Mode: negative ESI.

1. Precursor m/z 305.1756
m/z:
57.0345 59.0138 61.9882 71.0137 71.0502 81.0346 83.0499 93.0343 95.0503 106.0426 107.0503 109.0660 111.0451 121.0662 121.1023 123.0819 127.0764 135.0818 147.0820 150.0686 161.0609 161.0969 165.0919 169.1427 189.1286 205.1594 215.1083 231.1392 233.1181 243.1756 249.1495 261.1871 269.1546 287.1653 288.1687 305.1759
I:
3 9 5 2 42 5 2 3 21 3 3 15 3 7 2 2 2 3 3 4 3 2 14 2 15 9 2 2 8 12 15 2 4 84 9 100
Fragments: 287.1653 C18H23O3-, 71.0502 C4H7O-. C18H25O4-; most likely C18H26O4 as [M-H]-. No structure assigned. Estimated probability 0.99. Energy setting: 27.5.
Ranked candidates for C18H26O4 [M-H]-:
  CCC(O)C=CC1C(=O)C=CC1CC=CCCCCC(=O)O (0.09)
  CCC(=O)C=CC1=C(CCCCCCCC(=O)O)C(=O)CC1 (in silico) (0.05)
  none of these (0.86)

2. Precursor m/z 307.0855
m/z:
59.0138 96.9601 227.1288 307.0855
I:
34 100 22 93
Fragment formulas: 227.1288 C12H19O4-, 96.9601 HO4S-, 59.0138 C2H3O2-. Ion formula C12H19O7S-; adduct and structure open. Estimated probability 0.98. Energy setting: 27.5.

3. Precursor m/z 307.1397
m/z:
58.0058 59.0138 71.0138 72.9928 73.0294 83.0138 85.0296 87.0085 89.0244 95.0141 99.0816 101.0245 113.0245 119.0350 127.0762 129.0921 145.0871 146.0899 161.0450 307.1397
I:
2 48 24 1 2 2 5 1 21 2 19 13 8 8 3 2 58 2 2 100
Peaks explained: 145.0871 C7H13O3-, 71.0138 C3H3O2-, 59.0138 C2H3O2-. C13H23O8-; most likely C13H24O8 as [M-H]-. No structure assigned. Likely class: Fatty Acyls. Estimated probability 0.99. Energy setting: 27.5.

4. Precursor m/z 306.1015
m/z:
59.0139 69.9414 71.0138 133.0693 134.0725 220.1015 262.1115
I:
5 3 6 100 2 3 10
Main product ions: 262.1115 C11H20NO4S-, 133.0693 C6H13OS-, 71.0138 C3H3O2-, 59.0139 C2H3O2-. Ion C12H20NO6S-; neutral C12H21NO6S, RDBE 3; structure open. Energy setting: 27.5.

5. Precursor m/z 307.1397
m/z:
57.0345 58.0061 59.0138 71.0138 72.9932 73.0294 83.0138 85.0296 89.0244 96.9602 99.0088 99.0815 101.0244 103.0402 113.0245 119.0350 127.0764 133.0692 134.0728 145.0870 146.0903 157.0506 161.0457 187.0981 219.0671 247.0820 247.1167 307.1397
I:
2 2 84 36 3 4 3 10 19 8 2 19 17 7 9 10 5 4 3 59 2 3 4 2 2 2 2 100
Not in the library, but it fragments like 2-methylidene-4-[(2R,3R,4S,5S,6R)-3,4,5-trihydroxy-6-(hydroxymethyl)oxan-2-yl]oxybutanoic acid (C=C(CCOC1OC(CO)C(O)C(O)C1O)C(=O)O) offset by +30.0470 = +C2H6. That gives C13H24O8 ([M-H]-). The link is tentative. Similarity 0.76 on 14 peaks. Energy setting: 27.5.

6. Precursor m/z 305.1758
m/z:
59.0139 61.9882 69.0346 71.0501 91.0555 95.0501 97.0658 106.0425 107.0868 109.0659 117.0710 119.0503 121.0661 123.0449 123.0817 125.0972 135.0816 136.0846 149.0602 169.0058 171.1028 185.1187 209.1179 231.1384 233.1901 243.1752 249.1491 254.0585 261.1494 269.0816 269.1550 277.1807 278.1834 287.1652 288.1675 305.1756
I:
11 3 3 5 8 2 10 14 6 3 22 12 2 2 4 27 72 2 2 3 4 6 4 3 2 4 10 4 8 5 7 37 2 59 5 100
C18H25O4-; most likely C18H26O4 as [M-H]-. No structure assigned. Likely class: Fatty Acyls. Estimated probability 0.98. Energy setting: 27.5.
Ranked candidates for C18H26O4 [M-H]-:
  CC=C1C(=O)C=CC1CCC(=O)CCCCCCCC(=O)O (0.14)
  none of these (0.86)

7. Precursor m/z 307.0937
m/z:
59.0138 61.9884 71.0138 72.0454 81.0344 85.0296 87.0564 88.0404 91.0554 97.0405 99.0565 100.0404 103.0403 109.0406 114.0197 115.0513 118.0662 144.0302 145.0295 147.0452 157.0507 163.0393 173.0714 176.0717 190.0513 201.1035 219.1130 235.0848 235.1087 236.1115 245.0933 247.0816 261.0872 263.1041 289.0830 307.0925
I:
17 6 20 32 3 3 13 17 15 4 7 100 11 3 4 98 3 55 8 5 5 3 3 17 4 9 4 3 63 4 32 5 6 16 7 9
Ion formula C14H15N2O6-; adduct and structure open. Likely class: Carboxylic acids and derivatives. Estimated probability 1.00. Energy setting: 27.5.

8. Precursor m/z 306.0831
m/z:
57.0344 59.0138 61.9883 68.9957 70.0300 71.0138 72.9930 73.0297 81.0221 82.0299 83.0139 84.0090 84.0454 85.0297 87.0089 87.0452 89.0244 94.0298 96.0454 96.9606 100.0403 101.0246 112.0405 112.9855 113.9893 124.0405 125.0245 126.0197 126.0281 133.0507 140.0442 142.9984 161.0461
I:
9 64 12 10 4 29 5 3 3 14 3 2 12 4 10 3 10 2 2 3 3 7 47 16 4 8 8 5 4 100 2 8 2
Best ion formula, uncertain: C11H16NO9-. Estimated probability 0.83. Energy setting: 27.5.

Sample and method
Study organism: Robinia pseudoacacia
MS platform: Q Exactive
Study: Reference metabolome of Robinia pseudoacacia, several tissues, redundant spectra removed
